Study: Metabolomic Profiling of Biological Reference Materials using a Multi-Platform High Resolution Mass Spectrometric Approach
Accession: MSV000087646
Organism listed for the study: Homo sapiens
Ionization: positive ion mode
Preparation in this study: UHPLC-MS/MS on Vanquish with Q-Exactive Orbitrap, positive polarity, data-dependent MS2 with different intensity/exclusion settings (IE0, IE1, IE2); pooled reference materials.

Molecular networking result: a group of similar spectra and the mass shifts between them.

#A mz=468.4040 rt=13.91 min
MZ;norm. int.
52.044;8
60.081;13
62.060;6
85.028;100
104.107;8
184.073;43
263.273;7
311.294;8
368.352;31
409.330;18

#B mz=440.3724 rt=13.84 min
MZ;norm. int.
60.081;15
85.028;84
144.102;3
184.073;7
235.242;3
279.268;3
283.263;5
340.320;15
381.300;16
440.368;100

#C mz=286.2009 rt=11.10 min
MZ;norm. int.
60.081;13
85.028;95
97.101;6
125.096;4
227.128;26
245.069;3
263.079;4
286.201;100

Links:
A = B +C2H4 (28.032)
B = C +C11H22 (154.172)

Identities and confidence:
B: [M+H]+ of CAR 19:1, C26H49NO4 (rule-based lipid annotation).
A: [M+H]+ of CAR 21:1, C28H53NO4 (rule-based lipid annotation).
C: Lipid: CAR 8:1 (C15H27NO4, [M+H]+).
